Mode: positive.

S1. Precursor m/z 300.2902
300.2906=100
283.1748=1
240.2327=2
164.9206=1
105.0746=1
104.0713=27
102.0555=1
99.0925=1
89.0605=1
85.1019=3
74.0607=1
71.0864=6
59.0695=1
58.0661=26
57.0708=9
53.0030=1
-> The ion is C18H38NO2+. Confidence 1.00. RT = 22.1 min.
Peak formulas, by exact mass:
300.2906: C18H38NO2+ (precursor)
240.2327: C15H30NO+
104.0713: C4H10NO2+
85.1019: C6H13+
71.0864: C5H11+
58.0661: C3H8N+
57.0708: C4H9+
Structure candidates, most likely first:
laurcetium, CCCCCCCCCCCC[N+](C)(C)CC(=O)OCC as [M]+ 6%
carboxymethyl-dimethyl-tetradecylazanium, CCCCCCCCCCCCCC[N+](C)(C)CC(=O)O as [M+H]+ 4%
something else 90%

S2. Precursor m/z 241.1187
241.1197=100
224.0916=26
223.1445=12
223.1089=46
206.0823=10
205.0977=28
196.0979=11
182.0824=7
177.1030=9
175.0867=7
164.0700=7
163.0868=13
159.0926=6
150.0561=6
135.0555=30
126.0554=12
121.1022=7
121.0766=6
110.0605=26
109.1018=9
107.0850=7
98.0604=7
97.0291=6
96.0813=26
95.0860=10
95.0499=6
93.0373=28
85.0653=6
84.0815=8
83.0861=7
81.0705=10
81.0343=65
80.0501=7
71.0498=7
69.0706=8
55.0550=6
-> The ion is C11H17N2O4+. Confidence 0.98. RT = 22.1 min.
Peak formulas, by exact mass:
241.1197: C11H17N2O4+ (precursor)
223.1089: C11H15N2O3+
206.0823: C11H12NO3+
205.0977: C11H13N2O2+
196.0979: C10H14NO3+
182.0824: C9H12NO3+
177.1030: C10H13N2O+
175.0867: C10H11N2O+
163.0868: C9H11N2O+
159.0926: C10H11N2+
150.0561: C8H8NO2+
135.0555: C7H7N2O+
126.0554: C6H8NO2+
121.1022: C9H13+
121.0766: C7H9N2+
110.0605: C6H8NO+
109.1018: C8H13+
98.0604: C5H8NO+
97.0291: C5H5O2+
96.0813: C6H10N+
95.0860: C7H11+
95.0499: C6H7O+
85.0653: C5H9O+
84.0815: C5H10N+
83.0861: C6H11+
81.0705: C6H9+
81.0343: C5H5O+
80.0501: C5H6N+
71.0498: C4H7O+
69.0706: C5H9+
55.0550: C4H7+

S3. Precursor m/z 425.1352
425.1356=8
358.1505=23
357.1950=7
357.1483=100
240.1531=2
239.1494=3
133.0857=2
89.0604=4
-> Unassigned. RT = 22.2 min

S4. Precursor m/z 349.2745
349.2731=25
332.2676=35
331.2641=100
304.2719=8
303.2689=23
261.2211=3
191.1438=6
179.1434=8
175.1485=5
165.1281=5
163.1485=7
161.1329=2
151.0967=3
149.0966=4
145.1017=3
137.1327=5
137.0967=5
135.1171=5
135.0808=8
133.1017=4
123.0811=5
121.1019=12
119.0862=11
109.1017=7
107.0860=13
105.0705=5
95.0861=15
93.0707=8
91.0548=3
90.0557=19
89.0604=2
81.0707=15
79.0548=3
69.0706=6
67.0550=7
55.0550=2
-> The ion is C22H37O3+. Confidence 1.00. RT = 22.2 min.
Peak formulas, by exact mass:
349.2731: C22H37O3+ (precursor)
331.2641: C22H35O2+
191.1438: C13H19O+
179.1434: C12H19O+
175.1485: C13H19+
165.1281: C11H17O+
163.1485: C12H19+
149.0966: C10H13O+
137.1327: C10H17+
137.0967: C9H13O+
135.1171: C10H15+
135.0808: C9H11O+
133.1017: C10H13+
123.0811: C8H11O+
121.1019: C9H13+
119.0862: C9H11+
109.1017: C8H13+
107.0860: C8H11+
105.0705: C8H9+
95.0861: C7H11+
93.0707: C7H9+
81.0707: C6H9+
69.0706: C5H9+
67.0550: C5H7+
Structure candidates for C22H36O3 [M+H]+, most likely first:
CC=Cc1oc(CCCCCCCCCCCCC(=O)O)c(C)c1C (in silico) 6%
CCCC=Cc1oc(CCCCCCCCCCC(=O)O)c(C)c1C 6%
something else 88%

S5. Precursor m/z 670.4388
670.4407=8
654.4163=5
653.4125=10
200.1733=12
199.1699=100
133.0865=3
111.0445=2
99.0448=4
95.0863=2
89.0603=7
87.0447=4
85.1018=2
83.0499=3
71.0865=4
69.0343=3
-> C32H64NO13+; most likely C32H60O13 as [M+NH4]+. No structure assigned. Class: Furofurans. Confidence 0.97. RT = 22.2 min.
Peak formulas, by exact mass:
670.4407: C32H64NO13+ (precursor)
653.4125: C32H61O13+
199.1699: C12H23O2+
99.0448: C5H7O2+
89.0603: C4H9O2+
Structure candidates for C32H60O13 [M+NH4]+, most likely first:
CCCCCCCCCC(=O)OCCOCCOCCOCCOCCOCCOCCOCCOC(=O)CCCCC(=O)O 8%
CCCCCCCCCC(=O)OCCOCCOCCOCCOCCOCCOCCOCCOC1COC2C(O)COC12 (in silico) 5%
something else 87%

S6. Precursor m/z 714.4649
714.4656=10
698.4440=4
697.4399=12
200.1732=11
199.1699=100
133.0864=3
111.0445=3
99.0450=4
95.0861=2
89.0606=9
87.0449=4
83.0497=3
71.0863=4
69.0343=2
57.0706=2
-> C34H68NO14+; most likely C34H64O14 as [M+NH4]+. No structure assigned. Confidence 0.94. RT = 22.2 min.
Peak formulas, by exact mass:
714.4656: C34H68NO14+ (precursor)
697.4399: C34H65O14+
199.1699: C12H23O2+
89.0606: C4H9O2+
87.0449: C4H7O2+
71.0863: C5H11+

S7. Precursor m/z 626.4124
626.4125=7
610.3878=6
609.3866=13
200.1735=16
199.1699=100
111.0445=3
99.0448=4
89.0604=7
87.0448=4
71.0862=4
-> C30H60NO12+; most likely C30H56O12 as [M+NH4]+. No structure assigned. Confidence 0.97. RT = 22.2 min.
Peak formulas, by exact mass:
626.4125: C30H60NO12+ (precursor)
609.3866: C30H57O12+
199.1699: C12H23O2+
89.0604: C4H9O2+

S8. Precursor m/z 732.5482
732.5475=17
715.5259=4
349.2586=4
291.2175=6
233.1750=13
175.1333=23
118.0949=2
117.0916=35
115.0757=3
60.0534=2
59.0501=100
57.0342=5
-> [M+NH4]+ of C36H74O13: PPG (12), CC(O)COC(C)COC(C)COC(C)COC(C)COC(C)COC(C)COC(C)COC(C)COC(C)COC(C)COC(C)CO. Class: Organooxygen compounds. Confidence 0.94. RT = 22.2 min.
Peak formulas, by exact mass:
732.5475: C36H78NO13+ (precursor)
715.5259: C36H75O13+
291.2175: C15H31O5+
175.1333: C9H19O3+
117.0916: C6H13O2+
59.0501: C3H7O+
57.0342: C3H5O+
Structure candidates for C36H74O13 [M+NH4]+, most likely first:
PPG (12), CC(O)COC(C)COC(C)COC(C)COC(C)COC(C)COC(C)COC(C)COC(C)COC(C)COC(C)COC(C)CO 94%
something else 6%

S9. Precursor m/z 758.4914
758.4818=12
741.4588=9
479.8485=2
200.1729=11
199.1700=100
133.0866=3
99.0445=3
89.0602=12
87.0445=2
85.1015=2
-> C36H72NO15+; most likely C36H68O15 as [M+NH4]+. No structure assigned. Confidence 0.96. RT = 22.3 min.
Peak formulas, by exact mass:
199.1700: C12H23O2+
89.0602: C4H9O2+
Structure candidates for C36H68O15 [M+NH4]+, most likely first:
CCCCCCCCCC(=O)OCCOCCOCCOCCOCCOCCOCCOCCOCCOCCOC(=O)CCCCC(=O)O 43%
something else 57%

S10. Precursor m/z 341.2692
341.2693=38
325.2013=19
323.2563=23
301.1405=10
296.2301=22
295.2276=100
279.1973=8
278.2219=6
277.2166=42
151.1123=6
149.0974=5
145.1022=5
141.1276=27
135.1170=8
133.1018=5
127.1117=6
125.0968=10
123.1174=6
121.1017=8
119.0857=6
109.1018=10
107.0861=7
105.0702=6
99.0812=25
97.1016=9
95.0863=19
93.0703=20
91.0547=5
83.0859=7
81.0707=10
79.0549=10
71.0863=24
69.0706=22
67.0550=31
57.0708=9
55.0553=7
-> C20H37O4+; most likely C20H36O4 as [M+H]+. No structure assigned. Confidence 0.92. RT = 22.3 min.
Peak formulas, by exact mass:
341.2693: C20H37O4+ (precursor)
295.2276: C18H31O3+
279.1973: C17H27O3+
151.1123: C10H15O+
149.0974: C10H13O+
145.1022: C11H13+
141.1276: C9H17O+
135.1170: C10H15+
133.1018: C10H13+
127.1117: C8H15O+
125.0968: C8H13O+
123.1174: C9H15+
121.1017: C9H13+
119.0857: C9H11+
109.1018: C8H13+
107.0861: C8H11+
105.0702: C8H9+
99.0812: C6H11O+
97.1016: C7H13+
95.0863: C7H11+
93.0703: C7H9+
91.0547: C7H7+
83.0859: C6H11+
81.0707: C6H9+
79.0549: C6H7+
71.0863: C5H11+
69.0706: C5H9+
67.0550: C5H7+
57.0708: C4H9+
55.0553: C4H7+

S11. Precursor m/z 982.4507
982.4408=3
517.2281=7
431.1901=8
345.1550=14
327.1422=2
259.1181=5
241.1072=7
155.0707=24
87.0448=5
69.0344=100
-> C44H72NO23+; most likely C44H68O23 as [M+NH4]+. No structure assigned. Confidence 0.90. RT = 22.3 min.
Peak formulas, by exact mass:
259.1181: C12H19O6+
155.0707: C8H11O3+
87.0448: C4H7O2+
69.0344: C4H5O+
Structure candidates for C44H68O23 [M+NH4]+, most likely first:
CC(O)CC(=O)OC(C)CC(=O)OC(C)CC(=O)OC(C)CC(=O)OC(C)CC(=O)OC(C)CC(=O)OC(C)CC(=O)OC(C)CC(=O)OC(C)CC(=O)OC(C)CC(=O)OC(C)CC(=O)O (in silico) 19%
something else 81%

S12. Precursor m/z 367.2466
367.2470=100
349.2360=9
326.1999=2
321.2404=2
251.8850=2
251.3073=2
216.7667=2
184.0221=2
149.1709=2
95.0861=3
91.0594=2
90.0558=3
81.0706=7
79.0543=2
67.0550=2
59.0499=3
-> The ion is C19H36NaO5+. Confidence 0.94. RT = 22.3 min.
Peak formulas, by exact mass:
367.2470: C19H36NaO5+ (precursor)
349.2360: C19H34NaO4+
95.0861: C7H11+
81.0706: C6H9+
79.0543: C6H7+
67.0550: C5H7+
59.0499: C3H7O+
Structure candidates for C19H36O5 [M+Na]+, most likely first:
bempedoic acid, CC(C)(CCCCCC(O)CCCCCC(C)(C)C(=O)O)C(=O)O 34%
something else 66%

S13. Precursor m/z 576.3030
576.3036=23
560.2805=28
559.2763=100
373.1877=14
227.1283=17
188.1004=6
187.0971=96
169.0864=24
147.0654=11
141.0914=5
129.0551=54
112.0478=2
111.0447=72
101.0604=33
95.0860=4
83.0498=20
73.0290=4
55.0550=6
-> C27H46NO12+; most likely C27H42O12 as [M+NH4]+. No structure assigned. Confidence 0.90. RT = 22.3 min.
Peak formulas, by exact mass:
576.3036: C27H46NO12+ (precursor)
559.2763: C27H43O12+
373.1877: C18H29O8+
227.1283: C12H19O4+
187.0971: C9H15O4+
169.0864: C9H13O3+
147.0654: C6H11O4+
141.0914: C8H13O2+
129.0551: C6H9O3+
111.0447: C6H7O2+
101.0604: C5H9O2+
95.0860: C7H11+
83.0498: C5H7O+
73.0290: C3H5O2+
55.0550: C4H7+

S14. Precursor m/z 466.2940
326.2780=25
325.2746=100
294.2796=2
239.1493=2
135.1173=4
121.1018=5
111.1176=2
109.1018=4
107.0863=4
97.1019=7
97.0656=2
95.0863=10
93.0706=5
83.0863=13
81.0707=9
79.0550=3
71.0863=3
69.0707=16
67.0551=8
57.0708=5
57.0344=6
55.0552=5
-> Lipid: LPE 17:1 (C22H44NO7P, [M+H]+). RT = 22.3 min.
Peak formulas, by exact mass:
325.2746: C20H37O3+
135.1173: C10H15+
121.1018: C9H13+
109.1018: C8H13+
97.1019: C7H13+
95.0863: C7H11+
93.0706: C7H9+
83.0863: C6H11+
81.0707: C6H9+
69.0707: C5H9+
67.0551: C5H7+
57.0708: C4H9+
57.0344: C3H5O+
55.0552: C4H7+

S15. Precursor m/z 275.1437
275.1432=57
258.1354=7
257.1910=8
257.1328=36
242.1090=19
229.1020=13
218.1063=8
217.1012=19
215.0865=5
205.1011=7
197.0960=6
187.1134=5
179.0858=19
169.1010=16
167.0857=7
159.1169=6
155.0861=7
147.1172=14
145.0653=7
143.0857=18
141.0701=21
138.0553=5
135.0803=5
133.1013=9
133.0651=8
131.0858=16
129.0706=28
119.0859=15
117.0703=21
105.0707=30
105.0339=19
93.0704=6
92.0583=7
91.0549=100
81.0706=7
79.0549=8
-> The ion is C20H19O+. Confidence 1.00. RT = 22.3 min.
Peak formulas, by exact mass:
275.1432: C20H19O+ (precursor)
229.1020: C18H13+
215.0865: C17H11+
187.1134: C13H15O+
179.0858: C14H11+
167.0857: C13H11+
159.1169: C12H15+
155.0861: C12H11+
145.0653: C10H9O+
143.0857: C11H11+
141.0701: C11H9+
135.0803: C9H11O+
133.1013: C10H13+
133.0651: C9H9O+
131.0858: C10H11+
129.0706: C10H9+
119.0859: C9H11+
117.0703: C9H9+
105.0707: C8H9+
105.0339: C7H5O+
93.0704: C7H9+
91.0549: C7H7+
81.0706: C6H9+
79.0549: C6H7+

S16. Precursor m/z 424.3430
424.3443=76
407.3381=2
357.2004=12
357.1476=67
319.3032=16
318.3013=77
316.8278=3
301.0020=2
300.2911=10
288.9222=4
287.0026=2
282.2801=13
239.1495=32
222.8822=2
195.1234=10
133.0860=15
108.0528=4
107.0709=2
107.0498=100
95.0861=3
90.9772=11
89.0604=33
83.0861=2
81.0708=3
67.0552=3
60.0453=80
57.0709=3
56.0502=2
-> The ion is C25H46NO4+. Confidence 1.00. RT = 22.4 min.
Peak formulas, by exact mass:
424.3443: C25H46NO4+ (precursor)
318.3013: C18H40NO3+
300.2911: C18H38NO2+
282.2801: C18H36NO+
107.0498: C7H7O+
60.0453: C2H6NO+

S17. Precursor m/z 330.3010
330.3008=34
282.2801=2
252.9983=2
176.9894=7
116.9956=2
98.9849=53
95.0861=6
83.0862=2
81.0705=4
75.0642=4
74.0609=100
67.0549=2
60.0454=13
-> The ion is C19H40NO3+. Confidence 0.99. RT = 22.4 min.
Peak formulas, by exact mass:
330.3008: C19H40NO3+ (precursor)
95.0861: C7H11+
81.0705: C6H9+
74.0609: C3H8NO+
60.0454: C2H6NO+

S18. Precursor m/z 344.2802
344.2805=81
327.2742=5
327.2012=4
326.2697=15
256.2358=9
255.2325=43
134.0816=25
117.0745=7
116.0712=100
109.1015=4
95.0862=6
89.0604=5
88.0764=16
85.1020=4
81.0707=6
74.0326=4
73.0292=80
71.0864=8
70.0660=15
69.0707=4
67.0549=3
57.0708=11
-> The ion is C19H38NO4+. Class: Fatty Acyls. Confidence 1.00. RT = 22.4 min.
Peak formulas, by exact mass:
344.2805: C19H38NO4+ (precursor)
255.2325: C16H31O2+
134.0816: C5H12NO3+
116.0712: C5H10NO2+
95.0862: C7H11+
88.0764: C4H10NO+
85.1020: C6H13+
81.0707: C6H9+
73.0292: C3H5O2+
71.0864: C5H11+
70.0660: C4H8N+
69.0707: C5H9+
57.0708: C4H9+

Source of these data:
Sample origin: Cyrtopodium glutiniferum
Instrument: Q Exactive Plus
Preparation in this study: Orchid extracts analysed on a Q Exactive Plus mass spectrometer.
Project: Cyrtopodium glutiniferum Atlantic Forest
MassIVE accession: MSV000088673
